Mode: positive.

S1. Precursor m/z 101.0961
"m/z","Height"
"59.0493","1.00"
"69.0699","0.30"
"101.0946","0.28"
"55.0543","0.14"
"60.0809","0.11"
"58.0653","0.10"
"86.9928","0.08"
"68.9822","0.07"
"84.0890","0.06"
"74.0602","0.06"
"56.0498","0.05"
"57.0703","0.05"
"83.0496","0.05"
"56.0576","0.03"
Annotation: The ion is C6H13O+. Class: Organooxygen compounds. Confidence 1.00. Observed at 937 s.
Assigned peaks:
- 55.0543 = C4H7+ (C2H6O lost)
- 57.0703 = C4H9+ (C2H4O lost)
- 59.0493 = C3H7O+ (C3H6 lost)
- 69.0699 = C5H9+ (CH4O lost)

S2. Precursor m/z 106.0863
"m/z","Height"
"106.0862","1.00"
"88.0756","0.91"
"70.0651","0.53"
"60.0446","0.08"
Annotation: Diethanolamine, OCCNCCO; C4H11NO2, [M+H]+. No standard was run. Class: Organonitrogen compounds. Confidence 0.92. Observed at 925 s.
Assigned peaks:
- 60.0446 = C2H6NO+ (C2H6O lost)
- 70.0651 = C4H8N+ (2 H2O lost)
- 88.0756 = C4H10NO+ (H2O lost)
- 106.0862 = C4H12NO2+ (precursor)
Chance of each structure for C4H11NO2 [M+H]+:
- 0.92 Diethanolamine, OCCNCCO
- 0.08 something else

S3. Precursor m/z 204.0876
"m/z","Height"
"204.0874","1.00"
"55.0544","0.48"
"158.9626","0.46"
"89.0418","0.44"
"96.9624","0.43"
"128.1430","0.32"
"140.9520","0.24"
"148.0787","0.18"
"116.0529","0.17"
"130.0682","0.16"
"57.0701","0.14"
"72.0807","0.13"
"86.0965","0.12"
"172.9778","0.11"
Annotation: The ion is C9H18NS2+. This ion alone may not settle the call. Confidence 0.95. Observed at 921 s.
Assigned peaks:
- 55.0544 = C4H7+ (C5H11NS2 lost)
- 57.0701 = C4H9+ (C5H9NS2 lost)
- 72.0807 = C4H10N+ (C5H8S2 lost)
- 86.0965 = C5H12N+ (C4H6S2 lost)
- 89.0418 = C4H9S+ (C5H9NS lost)
- 116.0529 = C5H10NS+ (C4H8S lost)
- 128.1430 = C8H18N+ (CS2 lost)
- 130.0682 = C6H12NS+ (C3H6S lost)
- 204.0874 = C9H18NS2+ (precursor)

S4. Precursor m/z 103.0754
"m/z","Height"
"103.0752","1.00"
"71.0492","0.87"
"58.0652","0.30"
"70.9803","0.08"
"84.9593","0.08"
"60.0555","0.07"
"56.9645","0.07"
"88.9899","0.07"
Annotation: Ion C5H11O2+, likely [M+H]+ of C5H10O2; structure open. Confidence 0.97. Observed at 930 s.
Assigned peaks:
- 71.0492 = C4H7O+ (CH4O lost)
- 103.0752 = C5H11O2+ (precursor)
Chance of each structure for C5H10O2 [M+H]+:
- 0.45 Methyl isobutyrate, COC(=O)C(C)C
- 0.10 Methyl butyrate, CCCC(=O)OC
- 0.45 something else

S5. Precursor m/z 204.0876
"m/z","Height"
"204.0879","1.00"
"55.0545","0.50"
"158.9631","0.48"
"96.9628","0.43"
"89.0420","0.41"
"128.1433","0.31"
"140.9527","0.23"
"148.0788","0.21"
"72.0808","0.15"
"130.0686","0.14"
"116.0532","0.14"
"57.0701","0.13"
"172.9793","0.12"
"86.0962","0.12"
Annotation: The ion is C9H18NS2+. This ion alone may not settle the call. Confidence 0.95. Observed at 942 s.
Assigned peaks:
- 55.0545 = C4H7+ (C5H11NS2 lost)
- 57.0701 = C4H9+ (C5H9NS2 lost)
- 72.0808 = C4H10N+ (C5H8S2 lost)
- 86.0962 = C5H12N+ (C4H6S2 lost)
- 89.0420 = C4H9S+ (C5H9NS lost)
- 116.0532 = C5H10NS+ (C4H8S lost)
- 128.1433 = C8H18N+ (CS2 lost)
- 130.0686 = C6H12NS+ (C3H6S lost)
- 204.0879 = C9H18NS2+ (precursor)

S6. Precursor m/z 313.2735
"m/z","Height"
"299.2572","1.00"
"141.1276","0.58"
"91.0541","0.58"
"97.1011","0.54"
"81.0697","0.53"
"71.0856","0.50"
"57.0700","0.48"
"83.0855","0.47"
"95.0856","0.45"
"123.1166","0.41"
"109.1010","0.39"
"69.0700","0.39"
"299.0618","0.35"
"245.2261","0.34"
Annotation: Ion C19H37O3+, likely [M+H]+ of C19H36O3; structure open. Confidence 0.90. Observed at 923 s.
Assigned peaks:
- 57.0700 = C4H9+
- 69.0700 = C5H9+
- 71.0856 = C5H11+
- 81.0697 = C6H9+
- 83.0855 = C6H11+
- 91.0541 = C7H7+
- 95.0856 = C7H11+
- 97.1011 = C7H13+
- 109.1010 = C8H13+
- 123.1166 = C9H15+ (C10H22O3 lost)
- 141.1276 = C9H17O+ (C10H20O2 lost)
- 245.2261 = C18H29+ (CH8O3 lost)
- 299.2572 = C18H35O3+ (CH2 lost)

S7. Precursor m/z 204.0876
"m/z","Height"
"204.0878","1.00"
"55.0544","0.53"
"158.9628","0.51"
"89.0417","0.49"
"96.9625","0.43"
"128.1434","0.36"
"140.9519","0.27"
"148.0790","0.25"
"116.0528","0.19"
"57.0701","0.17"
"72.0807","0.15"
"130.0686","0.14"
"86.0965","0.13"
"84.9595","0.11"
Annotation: The ion is C9H18NS2+. This ion alone may not settle the call. Confidence 0.95. Observed at 916 s.
Assigned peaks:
- 55.0544 = C4H7+ (C5H11NS2 lost)
- 57.0701 = C4H9+ (C5H9NS2 lost)
- 72.0807 = C4H10N+ (C5H8S2 lost)
- 86.0965 = C5H12N+ (C4H6S2 lost)
- 89.0417 = C4H9S+ (C5H9NS lost)
- 116.0528 = C5H10NS+ (C4H8S lost)
- 128.1434 = C8H18N+ (CS2 lost)
- 130.0686 = C6H12NS+ (C3H6S lost)
- 204.0878 = C9H18NS2+ (precursor)

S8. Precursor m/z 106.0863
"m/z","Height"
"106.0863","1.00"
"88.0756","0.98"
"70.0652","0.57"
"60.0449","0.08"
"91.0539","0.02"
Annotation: Diethanolamine, OCCNCCO; C4H11NO2, [M+H]+. No standard was run. Class: Organonitrogen compounds. Confidence 0.92. Observed at 929 s.
Assigned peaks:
- 60.0449 = C2H6NO+ (C2H6O lost)
- 70.0652 = C4H8N+ (2 H2O lost)
- 88.0756 = C4H10NO+ (H2O lost)
- 106.0863 = C4H12NO2+ (precursor)
Chance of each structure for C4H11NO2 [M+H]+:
- 0.92 Diethanolamine, OCCNCCO
- 0.08 something else

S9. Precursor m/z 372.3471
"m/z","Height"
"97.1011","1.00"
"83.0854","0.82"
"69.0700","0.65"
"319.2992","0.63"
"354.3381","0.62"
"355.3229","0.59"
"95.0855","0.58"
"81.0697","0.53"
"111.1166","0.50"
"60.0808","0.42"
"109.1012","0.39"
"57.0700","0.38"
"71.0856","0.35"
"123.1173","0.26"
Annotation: The ion is C22H46NO3+. Confidence 0.99. Observed at 911 s.
Assigned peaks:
- 57.0700 = C4H9+
- 69.0700 = C5H9+
- 71.0856 = C5H11+
- 81.0697 = C6H9+
- 83.0854 = C6H11+
- 95.0855 = C7H11+
- 97.1011 = C7H13+
- 109.1012 = C8H13+
- 111.1166 = C8H15+
- 123.1173 = C9H15+
- 319.2992 = C22H39O+ (2 H2O + NH3 lost)

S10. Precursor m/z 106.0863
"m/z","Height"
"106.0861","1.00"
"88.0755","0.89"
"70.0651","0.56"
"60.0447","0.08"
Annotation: Diethanolamine, OCCNCCO; C4H11NO2, [M+H]+. No standard was run. Class: Organonitrogen compounds. Confidence 0.92. Observed at 916 s.
Assigned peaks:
- 60.0447 = C2H6NO+ (C2H6O lost)
- 70.0651 = C4H8N+ (2 H2O lost)
- 88.0755 = C4H10NO+ (H2O lost)
- 106.0861 = C4H12NO2+ (precursor)
Chance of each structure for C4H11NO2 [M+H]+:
- 0.92 Diethanolamine, OCCNCCO
- 0.08 something else

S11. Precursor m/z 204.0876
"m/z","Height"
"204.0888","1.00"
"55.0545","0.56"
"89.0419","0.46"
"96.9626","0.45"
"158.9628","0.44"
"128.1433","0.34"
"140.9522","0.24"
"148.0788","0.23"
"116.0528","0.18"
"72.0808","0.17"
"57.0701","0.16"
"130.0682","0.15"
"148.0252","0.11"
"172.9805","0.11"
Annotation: The ion is C9H18NS2+. This ion alone may not settle the call. Confidence 0.95. Observed at 907 s.
Assigned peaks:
- 55.0545 = C4H7+ (C5H11NS2 lost)
- 57.0701 = C4H9+ (C5H9NS2 lost)
- 72.0808 = C4H10N+ (C5H8S2 lost)
- 89.0419 = C4H9S+ (C5H9NS lost)
- 116.0528 = C5H10NS+ (C4H8S lost)
- 128.1433 = C8H18N+ (CS2 lost)
- 130.0682 = C6H12NS+ (C3H6S lost)
- 148.0252 = C5H10NS2+ (C4H8 lost)
- 204.0888 = C9H18NS2+ (precursor)

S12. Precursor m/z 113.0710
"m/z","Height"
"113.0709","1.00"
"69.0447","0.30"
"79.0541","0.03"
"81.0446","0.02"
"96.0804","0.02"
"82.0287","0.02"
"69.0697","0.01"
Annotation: The ion is C5H9N2O+. Possibly formed in the source. Confidence 1.00. Observed at 932 s.
Assigned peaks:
- 69.0447 = C3H5N2+ (C2H4O lost)
- 81.0446 = C4H5N2+ (CH4O lost)
- 82.0287 = C4H4NO+ (CH5N lost)
- 113.0709 = C5H9N2O+ (precursor)

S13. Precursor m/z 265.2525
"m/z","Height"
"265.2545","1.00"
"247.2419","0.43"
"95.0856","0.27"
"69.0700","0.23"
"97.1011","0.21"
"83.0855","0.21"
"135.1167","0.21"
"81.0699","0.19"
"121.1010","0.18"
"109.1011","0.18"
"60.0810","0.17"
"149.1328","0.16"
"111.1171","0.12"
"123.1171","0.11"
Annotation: FA 18:1, C18H34O2, [M+H-H2O]+ (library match). Double-bond position and branching are not determined. Compound class: fatty acid. Observed at 926 s.
Assigned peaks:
- 69.0700 = C5H9+ (C13H24O lost)
- 81.0699 = C6H9+ (C12H24O lost)
- 83.0855 = C6H11+ (C12H22O lost)
- 95.0856 = C7H11+ (C11H22O lost)
- 97.1011 = C7H13+ (C11H20O lost)
- 109.1011 = C8H13+ (C10H20O lost)
- 111.1171 = C8H15+ (C10H18O lost)
- 121.1010 = C9H13+ (C9H20O lost)
- 123.1171 = C9H15+ (C9H18O lost)
- 135.1167 = C10H15+ (C8H18O lost)
- 149.1328 = C11H17+ (C7H16O lost)
- 247.2419 = C18H31+ (H2O lost)
- 265.2545 = C18H33O+ (precursor)

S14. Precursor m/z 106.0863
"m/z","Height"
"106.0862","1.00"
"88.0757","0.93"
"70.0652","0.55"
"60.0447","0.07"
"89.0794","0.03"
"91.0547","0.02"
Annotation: Diethanolamine, OCCNCCO; C4H11NO2, [M+H]+. No standard was run. Class: Organonitrogen compounds. Confidence 0.92. Observed at 934 s.
Assigned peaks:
- 60.0447 = C2H6NO+ (C2H6O lost)
- 70.0652 = C4H8N+ (2 H2O lost)
- 88.0757 = C4H10NO+ (H2O lost)
- 106.0862 = C4H12NO2+ (precursor)
Chance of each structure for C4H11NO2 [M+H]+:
- 0.92 Diethanolamine, OCCNCCO
- 0.08 something else

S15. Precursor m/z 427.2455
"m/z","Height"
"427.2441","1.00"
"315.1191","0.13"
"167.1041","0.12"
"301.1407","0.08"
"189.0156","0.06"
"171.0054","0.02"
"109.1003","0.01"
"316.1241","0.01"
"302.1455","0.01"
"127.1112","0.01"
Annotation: Ion C24H36NaO5+, likely [M+Na]+ of C24H36O5; structure open. Class: Benzene and substituted derivatives. Confidence 0.98. Observed at 931 s.
Assigned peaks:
- 109.1003 = C8H13+
- 127.1112 = C8H15O+
- 167.1041 = C8H16NaO2+
- 189.0156 = C8H6NaO4+
- 301.1407 = C16H22NaO4+ (C8H14O lost)
- 315.1191 = C16H20NaO5+ (C8H16 lost)
- 427.2441 = C24H36NaO5+ (precursor)
Chance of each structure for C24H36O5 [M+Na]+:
- 0.08 CCCCC(CC)COC(=O)c1ccccc1C(=O)OCC(CC)CCC(C)=O (in silico)
- 0.05 2-O-octanoyl 1-O-octyl benzene-1,2-dicarboxylate, CCCCCCCCOC(=O)c1ccccc1C(=O)OC(=O)CCCCCCC
- 0.87 something else

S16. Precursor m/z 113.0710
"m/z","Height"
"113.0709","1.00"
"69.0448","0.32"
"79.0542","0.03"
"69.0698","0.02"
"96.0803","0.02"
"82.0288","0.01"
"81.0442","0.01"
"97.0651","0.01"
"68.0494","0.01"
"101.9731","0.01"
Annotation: The ion is C5H9N2O+. Possibly formed in the source. Confidence 1.00. Observed at 924 s.
Assigned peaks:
- 69.0448 = C3H5N2+ (C2H4O lost)
- 81.0442 = C4H5N2+ (CH4O lost)
- 82.0288 = C4H4NO+ (CH5N lost)
- 113.0709 = C5H9N2O+ (precursor)

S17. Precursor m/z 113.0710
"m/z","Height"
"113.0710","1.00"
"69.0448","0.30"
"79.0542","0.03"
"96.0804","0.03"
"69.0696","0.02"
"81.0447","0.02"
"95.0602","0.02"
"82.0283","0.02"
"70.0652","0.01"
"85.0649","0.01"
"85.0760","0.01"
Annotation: The ion is C5H9N2O+. Confidence 1.00. Observed at 909 s.
Assigned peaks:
- 69.0448 = C3H5N2+ (C2H4O lost)
- 81.0447 = C4H5N2+ (CH4O lost)
- 82.0283 = C4H4NO+ (CH5N lost)
- 95.0602 = C5H7N2+ (H2O lost)
- 113.0710 = C5H9N2O+ (precursor)

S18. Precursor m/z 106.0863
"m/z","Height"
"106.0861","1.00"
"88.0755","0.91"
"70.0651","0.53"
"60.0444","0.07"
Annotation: Diethanolamine, OCCNCCO; C4H11NO2, [M+H]+. No standard was run. Class: Organonitrogen compounds. Confidence 0.92. Observed at 920 s.
Assigned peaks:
- 60.0444 = C2H6NO+ (C2H6O lost)
- 70.0651 = C4H8N+ (2 H2O lost)
- 88.0755 = C4H10NO+ (H2O lost)
- 106.0861 = C4H12NO2+ (precursor)
Chance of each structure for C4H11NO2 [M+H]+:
- 0.92 Diethanolamine, OCCNCCO
- 0.08 something else

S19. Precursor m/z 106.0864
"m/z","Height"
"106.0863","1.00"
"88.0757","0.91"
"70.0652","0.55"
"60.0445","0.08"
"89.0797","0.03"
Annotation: The ion is C4H12NO2+. Class: Organonitrogen compounds. Confidence 1.00. Observed at 938 s.
Assigned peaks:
- 60.0445 = C2H6NO+ (C2H6O lost)
- 70.0652 = C4H8N+ (2 H2O lost)
- 88.0757 = C4H10NO+ (H2O lost)
- 106.0863 = C4H12NO2+ (precursor)

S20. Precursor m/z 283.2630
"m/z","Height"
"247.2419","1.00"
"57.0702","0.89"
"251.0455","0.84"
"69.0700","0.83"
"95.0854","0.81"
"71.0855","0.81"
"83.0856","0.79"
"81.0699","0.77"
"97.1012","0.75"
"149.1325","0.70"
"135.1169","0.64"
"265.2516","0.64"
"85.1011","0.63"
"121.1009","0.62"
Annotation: The ion is C18H35O2+. Class: Fatty Acyls. Confidence 1.00. Observed at 931 s.
Assigned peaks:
- 57.0702 = C4H9+
- 69.0700 = C5H9+
- 71.0855 = C5H11+
- 81.0699 = C6H9+
- 83.0856 = C6H11+
- 85.1011 = C6H13+ (C12H22O2 lost)
- 95.0854 = C7H11+ (C11H24O2 lost)
- 97.1012 = C7H13+ (C11H22O2 lost)
- 121.1009 = C9H13+ (C9H22O2 lost)
- 135.1169 = C10H15+ (C8H20O2 lost)
- 149.1325 = C11H17+ (C7H18O2 lost)
- 247.2419 = C18H31+ (2 H2O lost)
- 265.2516 = C18H33O+ (H2O lost)

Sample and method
Source given for the study: Mus musculus
Instrument: Q Exactive HF
Data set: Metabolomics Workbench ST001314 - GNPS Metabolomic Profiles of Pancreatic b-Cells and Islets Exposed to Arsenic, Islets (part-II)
